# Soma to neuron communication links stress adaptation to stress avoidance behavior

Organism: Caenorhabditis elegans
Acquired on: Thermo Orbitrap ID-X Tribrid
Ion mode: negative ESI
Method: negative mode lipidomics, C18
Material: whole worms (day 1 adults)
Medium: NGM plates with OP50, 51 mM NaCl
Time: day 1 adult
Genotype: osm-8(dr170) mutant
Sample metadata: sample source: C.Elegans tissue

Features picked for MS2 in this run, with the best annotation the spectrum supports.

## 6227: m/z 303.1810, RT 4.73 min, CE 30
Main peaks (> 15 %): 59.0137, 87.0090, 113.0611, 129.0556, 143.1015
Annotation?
Composition C15H27O6-; not identified further. Confidence 0.97.
Peaks:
59.0137 = C2H3O2-
87.0090 = C3H3O3-
113.0611 = C6H9O2-
129.0556 = C6H9O3-

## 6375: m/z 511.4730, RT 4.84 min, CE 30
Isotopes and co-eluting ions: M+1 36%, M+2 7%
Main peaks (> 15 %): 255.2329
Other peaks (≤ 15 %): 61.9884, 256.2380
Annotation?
Composition C32H63O4-; not identified further. Confidence 0.99.
Peaks:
255.2329 = C16H31O2-

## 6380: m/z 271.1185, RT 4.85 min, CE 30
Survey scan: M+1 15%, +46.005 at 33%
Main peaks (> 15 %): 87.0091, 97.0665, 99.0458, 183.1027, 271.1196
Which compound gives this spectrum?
Composition C13H19O6-; not identified further. Confidence 0.98.
Peaks:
87.0091 = C3H3O3-
97.0665 = C6H9O-
99.0458 = C5H7O2-
183.1027 = C10H15O3- (loss of C3H4O3)
271.1196 = C13H19O6- precursor

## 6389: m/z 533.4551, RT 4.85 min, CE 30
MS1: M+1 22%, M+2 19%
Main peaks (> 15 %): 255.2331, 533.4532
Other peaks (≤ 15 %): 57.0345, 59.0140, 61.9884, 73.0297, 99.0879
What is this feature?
Composition C32H62NaO4-; not identified further. Another ion of the same compound would help confirm this. Confidence 0.97.
Peaks:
59.0140 = C2H3O2-
255.2331 = C16H31O2-
533.4532 = C32H62NaO4- precursor

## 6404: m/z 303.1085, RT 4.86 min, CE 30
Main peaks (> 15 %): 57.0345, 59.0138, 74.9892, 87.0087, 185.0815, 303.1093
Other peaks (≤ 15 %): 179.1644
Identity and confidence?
Composition C13H19O8-; not identified further. Confidence 0.93.
Peaks:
57.0345 = C3H5O-
59.0138 = C2H3O2-
87.0087 = C3H3O3-
185.0815 = C9H13O4-
303.1093 = C13H19O8- precursor

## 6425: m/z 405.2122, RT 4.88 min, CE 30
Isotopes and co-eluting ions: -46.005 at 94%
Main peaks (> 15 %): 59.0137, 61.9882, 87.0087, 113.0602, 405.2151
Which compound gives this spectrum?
Composition C19H33O9-; not identified further. Another ion of the same compound would help confirm this. Confidence 0.94.
Peaks:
59.0137 = C2H3O2-
87.0087 = C3H3O3-
113.0602 = C6H9O2-
405.2151 = C19H33O9- precursor

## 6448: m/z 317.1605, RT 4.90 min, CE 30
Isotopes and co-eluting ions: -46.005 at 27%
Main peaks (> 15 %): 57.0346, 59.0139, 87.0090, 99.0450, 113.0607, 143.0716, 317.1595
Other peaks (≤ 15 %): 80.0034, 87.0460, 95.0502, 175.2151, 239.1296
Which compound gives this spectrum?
Composition C15H25O7-; not identified further. Confidence 0.92.
Peaks:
57.0346 = C3H5O-
59.0139 = C2H3O2-
87.0090 = C3H3O3-
87.0460 = C4H7O2-
95.0502 = C6H7O-
99.0450 = C5H7O2-
113.0607 = C6H9O2-
143.0716 = C7H11O3-
239.1296 = C13H19O4- (loss of C2H6O3)
317.1595 = C15H25O7- precursor

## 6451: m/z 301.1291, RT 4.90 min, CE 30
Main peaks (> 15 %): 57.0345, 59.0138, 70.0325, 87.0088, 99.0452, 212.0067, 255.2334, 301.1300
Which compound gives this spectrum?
Composition C14H21O7-; not identified further. Confidence 0.99.
Peaks:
57.0345 = C3H5O-
59.0138 = C2H3O2-
87.0088 = C3H3O3-
99.0452 = C5H7O2-
301.1300 = C14H21O7- precursor

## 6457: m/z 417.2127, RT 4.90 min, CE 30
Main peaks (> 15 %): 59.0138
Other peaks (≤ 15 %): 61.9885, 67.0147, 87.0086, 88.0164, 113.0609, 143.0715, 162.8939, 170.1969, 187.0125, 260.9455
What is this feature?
Composition C20H33O9-; not identified further. Confidence 0.97.
Peaks:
59.0138 = C2H3O2-
87.0086 = C3H3O3-
113.0609 = C6H9O2-
143.0715 = C7H11O3-

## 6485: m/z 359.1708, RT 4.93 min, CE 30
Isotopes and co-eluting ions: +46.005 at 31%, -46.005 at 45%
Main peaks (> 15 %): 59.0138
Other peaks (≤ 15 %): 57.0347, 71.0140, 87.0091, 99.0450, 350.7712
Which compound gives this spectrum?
Composition C17H27O8-; not identified further. Confidence 0.99.
Peaks:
57.0347 = C3H5O-
59.0138 = C2H3O2-
71.0140 = C3H3O2-
87.0091 = C3H3O3-
99.0450 = C5H7O2-

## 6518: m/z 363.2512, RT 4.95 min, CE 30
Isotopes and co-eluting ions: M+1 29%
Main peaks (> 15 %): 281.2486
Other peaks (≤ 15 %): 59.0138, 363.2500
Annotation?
Composition C20H36NaO4-; not identified further. Another ion of the same compound would help confirm this. Confidence 0.94.
Peaks:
59.0138 = C2H3O2-
281.2486 = C18H33O2- (loss of C2H3NaO2)
363.2500 = C20H36NaO4- precursor

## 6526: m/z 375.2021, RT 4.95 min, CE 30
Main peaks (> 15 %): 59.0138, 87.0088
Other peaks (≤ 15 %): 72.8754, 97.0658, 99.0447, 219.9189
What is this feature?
Composition C18H31O8-; not identified further. Confidence 0.96.
Peaks:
59.0138 = C2H3O2-
87.0088 = C3H3O3-
97.0658 = C6H9O-
99.0447 = C5H7O2-

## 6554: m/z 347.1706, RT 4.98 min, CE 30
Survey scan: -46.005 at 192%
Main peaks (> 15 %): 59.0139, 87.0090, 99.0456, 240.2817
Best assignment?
Composition C16H27O8-; not identified further. Confidence 0.99.
Peaks:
59.0139 = C2H3O2-
87.0090 = C3H3O3-
99.0456 = C5H7O2-

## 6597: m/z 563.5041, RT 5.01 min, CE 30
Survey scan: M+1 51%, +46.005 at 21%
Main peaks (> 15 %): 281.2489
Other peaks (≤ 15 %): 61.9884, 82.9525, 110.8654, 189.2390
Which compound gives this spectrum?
Composition C36H67O4-; not identified further. Confidence 0.92.
Peaks:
281.2489 = C18H33O2-

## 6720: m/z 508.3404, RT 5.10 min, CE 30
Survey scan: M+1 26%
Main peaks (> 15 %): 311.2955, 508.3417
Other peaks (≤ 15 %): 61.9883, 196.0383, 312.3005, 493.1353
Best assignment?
lysophosphatidylethanolamine; LPE 20:0; C25H52NO7P; [M-H]-.
Peaks:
196.0383 = C5H11NO5P-
311.2955 = C20H39O2-
508.3417 = C25H51NO7P- precursor

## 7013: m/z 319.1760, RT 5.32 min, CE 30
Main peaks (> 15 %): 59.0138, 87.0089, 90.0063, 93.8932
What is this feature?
Composition C15H27O7-; not identified further. Confidence 0.91.
Peaks:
59.0138 = C2H3O2-
87.0089 = C3H3O3-

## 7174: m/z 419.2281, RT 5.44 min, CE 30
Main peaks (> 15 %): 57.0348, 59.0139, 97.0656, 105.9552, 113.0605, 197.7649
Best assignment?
Composition C20H35O9-; not identified further. Confidence 0.94.
Peaks:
57.0348 = C3H5O-
59.0139 = C2H3O2-
97.0656 = C6H9O-
113.0605 = C6H9O2-

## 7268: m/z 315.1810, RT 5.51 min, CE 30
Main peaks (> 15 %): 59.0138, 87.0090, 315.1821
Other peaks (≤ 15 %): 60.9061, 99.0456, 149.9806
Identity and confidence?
Composition C16H27O6-; not identified further. Confidence 0.99.
Peaks:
59.0138 = C2H3O2-
87.0090 = C3H3O3-
99.0456 = C5H7O2-
315.1821 = C16H27O6- precursor

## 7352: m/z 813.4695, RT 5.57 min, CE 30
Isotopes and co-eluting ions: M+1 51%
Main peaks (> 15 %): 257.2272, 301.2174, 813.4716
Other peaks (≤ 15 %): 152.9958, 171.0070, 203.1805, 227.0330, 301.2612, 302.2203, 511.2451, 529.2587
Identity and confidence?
phosphatidylglycerol (or its isomer BMP); PG 20:5_20:5; C46H71O10P; [M-H]-.
Peaks:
152.9958 = C3H6O5P-
171.0070 = C3H8O6P-
203.1805 = C15H23-
257.2272 = C19H29-
301.2174 = C20H29O2-
529.2587 = C26H42O9P-
813.4716 = C46H70O10P- precursor

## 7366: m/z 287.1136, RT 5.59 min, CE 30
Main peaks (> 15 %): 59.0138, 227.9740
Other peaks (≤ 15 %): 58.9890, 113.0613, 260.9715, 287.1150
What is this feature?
Composition C13H19O7-; not identified further. Confidence 0.94.
Peaks:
59.0138 = C2H3O2-
113.0613 = C6H9O2-
287.1150 = C13H19O7- precursor

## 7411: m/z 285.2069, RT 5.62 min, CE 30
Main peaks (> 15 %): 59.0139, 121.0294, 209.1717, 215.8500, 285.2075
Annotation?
Composition C16H29O4-; not identified further. Confidence 0.94.
Peaks:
59.0139 = C2H3O2-
121.0294 = C7H5O2-
285.2075 = C16H29O4- precursor

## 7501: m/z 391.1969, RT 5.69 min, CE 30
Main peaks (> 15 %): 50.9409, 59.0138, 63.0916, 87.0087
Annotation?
Composition C18H31O9-; not identified further. Confidence 0.92.
Peaks:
59.0138 = C2H3O2-
87.0087 = C3H3O3-

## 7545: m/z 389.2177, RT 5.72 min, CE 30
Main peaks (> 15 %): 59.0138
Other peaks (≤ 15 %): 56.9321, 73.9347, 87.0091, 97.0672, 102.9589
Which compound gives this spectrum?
Composition C19H33O8-; not identified further. Confidence 0.92.
Peaks:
59.0138 = C2H3O2-
87.0091 = C3H3O3-

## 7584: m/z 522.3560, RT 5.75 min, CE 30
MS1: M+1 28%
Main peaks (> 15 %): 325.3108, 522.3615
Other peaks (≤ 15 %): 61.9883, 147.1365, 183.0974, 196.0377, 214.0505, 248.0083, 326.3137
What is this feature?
Level 3: LPE 21:0 | C26H54NO7P | [M-H]-.
Peaks:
196.0377 = C5H11NO5P-
325.3108 = C21H41O2-
522.3615 = C26H53NO7P- precursor

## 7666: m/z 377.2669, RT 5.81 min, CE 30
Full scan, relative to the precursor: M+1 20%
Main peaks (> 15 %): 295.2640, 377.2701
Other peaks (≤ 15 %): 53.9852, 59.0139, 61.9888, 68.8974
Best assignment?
Composition C21H38NaO4-; not identified further. Another ion of the same compound would help confirm this. Confidence 0.95.
Peaks:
59.0139 = C2H3O2-
295.2640 = C19H35O2- (loss of C2H3NaO2)
377.2701 = C21H38NaO4- precursor

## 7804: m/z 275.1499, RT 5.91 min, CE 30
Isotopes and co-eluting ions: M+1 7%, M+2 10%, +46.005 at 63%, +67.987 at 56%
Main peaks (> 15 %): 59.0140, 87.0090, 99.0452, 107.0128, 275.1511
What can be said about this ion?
Composition C13H23O6-; not identified further. Confidence 0.93.
Peaks:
59.0140 = C2H3O2-
87.0090 = C3H3O3-
99.0452 = C5H7O2-
275.1511 = C13H23O6- precursor

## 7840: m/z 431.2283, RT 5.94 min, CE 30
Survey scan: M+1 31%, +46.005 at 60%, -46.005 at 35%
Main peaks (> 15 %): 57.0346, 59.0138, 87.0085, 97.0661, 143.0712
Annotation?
Ion formula probably C21H35O9-. Confidence 0.85.
Peaks:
57.0346 = C3H5O-
59.0138 = C2H3O2-
87.0085 = C3H3O3-
97.0661 = C6H9O-
143.0712 = C7H11O3-

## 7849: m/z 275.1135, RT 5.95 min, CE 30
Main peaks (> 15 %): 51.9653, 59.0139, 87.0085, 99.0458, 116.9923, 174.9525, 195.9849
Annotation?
Composition C12H19O7-; not identified further. Confidence 0.94.
Peaks:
59.0139 = C2H3O2-
87.0085 = C3H3O3-
99.0458 = C5H7O2-

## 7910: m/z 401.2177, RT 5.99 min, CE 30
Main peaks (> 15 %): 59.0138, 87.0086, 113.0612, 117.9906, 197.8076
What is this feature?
Composition C20H33O8-; not identified further. Confidence 0.97.
Peaks:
59.0138 = C2H3O2-
87.0086 = C3H3O3-
113.0612 = C6H9O2-

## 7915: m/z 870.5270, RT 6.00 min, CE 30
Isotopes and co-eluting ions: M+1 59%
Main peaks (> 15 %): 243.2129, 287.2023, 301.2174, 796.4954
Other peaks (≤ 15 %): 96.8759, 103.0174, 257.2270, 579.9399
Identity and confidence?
Lipid: PC 19:5_20:5 (C47H74NO8P, [M+CH3COO]-).
Peaks:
257.2270 = C19H29-
287.2023 = C19H27O2-
301.2174 = C20H29O2-

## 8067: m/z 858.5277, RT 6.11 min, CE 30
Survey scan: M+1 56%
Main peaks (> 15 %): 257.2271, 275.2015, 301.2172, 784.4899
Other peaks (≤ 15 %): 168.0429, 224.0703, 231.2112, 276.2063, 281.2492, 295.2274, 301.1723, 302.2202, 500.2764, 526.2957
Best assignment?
phosphatidylcholine; PC 18:4_20:5; C46H74NO8P; [M+CH3COO]-.
Peaks:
168.0429 = C4H11NO4P-
231.2112 = C17H27-
257.2271 = C19H29-
275.2015 = C18H27O2-
295.2274 = C18H31O3-
301.2172 = C20H29O2-
784.4899 = C45H71NO8P- (loss of C3H6O2)

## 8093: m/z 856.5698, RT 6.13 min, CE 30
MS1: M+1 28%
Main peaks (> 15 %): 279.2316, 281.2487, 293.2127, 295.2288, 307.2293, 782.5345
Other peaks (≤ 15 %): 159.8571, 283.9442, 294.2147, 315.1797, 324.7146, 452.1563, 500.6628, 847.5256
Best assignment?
Lipid PC 36:4;O (C44H80NO9P, [M+CH3COO]-); chains and positions are not fixed. Confidence 0.92.
Peaks:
281.2487 = C18H33O2-
283.9442 = C5H3NO11P-
293.2127 = C18H29O3-
295.2288 = C18H31O3-
782.5345 = C43H77NO9P- (loss of C3H6O2)

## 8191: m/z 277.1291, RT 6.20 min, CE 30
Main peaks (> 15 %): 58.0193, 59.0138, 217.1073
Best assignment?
Composition C12H21O7-; not identified further. Confidence 0.94.
Peaks:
59.0138 = C2H3O2-
217.1073 = C10H17O5- (loss of C2H4O2)
